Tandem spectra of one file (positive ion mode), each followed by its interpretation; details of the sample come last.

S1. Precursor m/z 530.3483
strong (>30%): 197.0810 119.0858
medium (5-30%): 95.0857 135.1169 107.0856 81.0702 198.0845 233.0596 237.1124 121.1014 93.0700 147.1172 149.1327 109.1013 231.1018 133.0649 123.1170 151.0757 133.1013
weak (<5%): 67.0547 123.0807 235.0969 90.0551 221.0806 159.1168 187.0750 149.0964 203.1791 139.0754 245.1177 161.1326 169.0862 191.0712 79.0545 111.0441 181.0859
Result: Ion formula probably C31H48NO6+. It comes off at 396 s.
Annotated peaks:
- 237.1124 C13H17O4+
- 235.0969 C13H15O4+
- 233.0596 C16H9O2+
- 231.1018 C14H15O3+
- 221.0806 C12H13O4+
- 197.0810 C10H13O4+
- 151.0757 C9H11O2+
- 149.1327 C11H17+
- 147.1172 C11H15+
- 135.1169 C10H15+
- 133.1013 C10H13+
- 133.0649 C9H9O+
- 123.1170 C9H15+
- 123.0807 C8H11O+
- 119.0858 C9H11+
- 109.1013 C8H13+
- 107.0856 C8H11+
- 95.0857 C7H11+
- 93.0700 C7H9+
- 81.0702 C6H9+
- 67.0547 C5H7+

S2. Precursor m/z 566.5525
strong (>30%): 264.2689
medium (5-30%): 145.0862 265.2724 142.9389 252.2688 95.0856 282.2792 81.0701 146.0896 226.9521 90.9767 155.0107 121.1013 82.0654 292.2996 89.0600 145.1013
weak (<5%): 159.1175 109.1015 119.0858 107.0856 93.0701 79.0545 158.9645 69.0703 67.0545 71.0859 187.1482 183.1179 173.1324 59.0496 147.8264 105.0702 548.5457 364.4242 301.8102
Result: Lipid: Cer 18:1;O2/18:0 (C36H71NO3, [M+H]+). Double-bond positions are not determined. It comes off at 403 s.
Annotated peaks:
- 292.2996 C20H38N+
- 282.2792 C18H36NO+
- 264.2689 C18H34N+
- 252.2688 C17H34N+
- 159.1175 C12H15+
- 145.1013 C11H13+
- 145.0862 C7H13O3+
- 119.0858 C9H11+
- 109.1015 C8H13+
- 107.0856 C8H11+
- 95.0856 C7H11+
- 93.0701 C7H9+
- 82.0654 C5H8N+
- 81.0701 C6H9+

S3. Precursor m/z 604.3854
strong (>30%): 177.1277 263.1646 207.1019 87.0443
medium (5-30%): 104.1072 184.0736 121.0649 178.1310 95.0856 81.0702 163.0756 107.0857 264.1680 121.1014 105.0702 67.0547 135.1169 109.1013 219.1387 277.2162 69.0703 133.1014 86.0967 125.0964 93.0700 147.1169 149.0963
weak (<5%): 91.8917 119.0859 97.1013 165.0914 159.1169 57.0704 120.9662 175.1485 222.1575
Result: Composition C34H54NO8+; not identified further. It comes off at 413 s.
Annotated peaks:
- 277.2162 C18H29O2+
- 263.1646 C16H23O3+
- 219.1387 C14H19O2+
- 207.1019 C12H15O3+
- 184.0736 C9H12O4+•
- 177.1277 C12H17O+
- 165.0914 C10H13O2+
- 163.0756 C10H11O2+
- 159.1169 C12H15+
- 149.0963 C10H13O+
- 147.1169 C11H15+
- 135.1169 C10H15+
- 133.1014 C10H13+
- 125.0964 C8H13O+
- 121.0649 C8H9O+
- 119.0859 C9H11+
- 109.1013 C8H13+
- 107.0857 C8H11+
- 105.0702 C8H9+
- 97.1013 C7H13+
- 95.0856 C7H11+
- 93.0700 C7H9+
- 87.0443 C4H7O2+
- 81.0702 C6H9+
- 69.0703 C5H9+
- 67.0547 C5H7+
- 57.0704 C4H9+

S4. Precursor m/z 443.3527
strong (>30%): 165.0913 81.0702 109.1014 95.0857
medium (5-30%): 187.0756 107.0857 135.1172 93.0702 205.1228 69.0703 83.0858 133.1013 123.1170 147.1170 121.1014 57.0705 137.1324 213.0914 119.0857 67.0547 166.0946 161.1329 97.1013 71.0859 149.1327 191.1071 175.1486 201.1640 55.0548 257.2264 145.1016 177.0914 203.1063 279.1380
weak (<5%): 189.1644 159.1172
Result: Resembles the [M+H-H2O]+ spectrum of 24(S)-hydroxycholesterol (CC(C)C(O)CCC(C)C1CCC2C3CC=C4CC(O)CCC4(C)C3CCC12C, m/z 385.3465); the precursor differs by +C2H2O2. That gives C29H47O3+. The formula is firmer than the structure. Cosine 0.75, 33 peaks. It comes off at 420 s.
Annotated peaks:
- 257.2264 C19H29+
- 205.1228 C13H17O2+
- 203.1063 C13H15O2+
- 201.1640 C15H21+
- 191.1071 C12H15O2+
- 189.1644 C14H21+
- 177.0914 C11H13O2+
- 175.1486 C13H19+
- 165.0913 C10H13O2+
- 161.1329 C12H17+
- 159.1172 C12H15+
- 149.1327 C11H17+
- 147.1170 C11H15+
- 145.1016 C11H13+
- 137.1324 C10H17+
- 135.1172 C10H15+
- 133.1013 C10H13+
- 123.1170 C9H15+
- 119.0857 C9H11+
- 109.1014 C8H13+
- 107.0857 C8H11+
- 97.1013 C7H13+
- 95.0857 C7H11+
- 93.0702 C7H9+
- 83.0858 C6H11+
- 81.0702 C6H9+
- 69.0703 C5H9+
- 67.0547 C5H7+
- 57.0705 C4H9+
- 55.0548 C4H7+

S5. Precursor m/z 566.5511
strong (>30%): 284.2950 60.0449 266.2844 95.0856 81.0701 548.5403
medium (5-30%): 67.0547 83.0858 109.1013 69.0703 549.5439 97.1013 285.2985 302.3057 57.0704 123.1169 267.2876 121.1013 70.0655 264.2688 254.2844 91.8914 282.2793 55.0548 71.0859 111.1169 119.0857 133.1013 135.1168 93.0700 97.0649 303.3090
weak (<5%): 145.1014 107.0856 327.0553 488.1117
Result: Ion C36H72NO3+, likely [M+H]+ of C36H71NO3; structure open. It comes off at 449 s.
Annotated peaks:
- 548.5403 C36H70NO2+ loss of H2O
- 302.3057 C18H40NO2+
- 284.2950 C18H38NO+
- 282.2793 C18H36NO+
- 266.2844 C18H36N+
- 264.2688 C18H34N+
- 254.2844 C17H36N+
- 145.1014 C11H13+
- 135.1168 C10H15+
- 133.1013 C10H13+
- 123.1169 C9H15+
- 119.0857 C9H11+
- 111.1169 C8H15+
- 109.1013 C8H13+
- 107.0856 C8H11+
- 97.1013 C7H13+
- 97.0649 C6H9O+
- 95.0856 C7H11+
- 93.0700 C7H9+
- 83.0858 C6H11+
- 81.0701 C6H9+
- 71.0859 C5H11+
- 70.0655 C4H8N+
- 69.0703 C5H9+
- 67.0547 C5H7+
- 60.0449 C2H6NO+
- 57.0704 C4H9+
- 55.0548 C4H7+

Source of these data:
Source: Mus musculus
Acquired on: Q Exactive
Preparation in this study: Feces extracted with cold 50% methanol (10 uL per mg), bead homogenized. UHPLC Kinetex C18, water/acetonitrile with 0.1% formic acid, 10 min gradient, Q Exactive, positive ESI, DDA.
Method: C18 positive mode DDA Q Exactive
Material: feces
Dataset: Maternal Infant Mouse Antibiotics
Keywords: antibiotics, milk
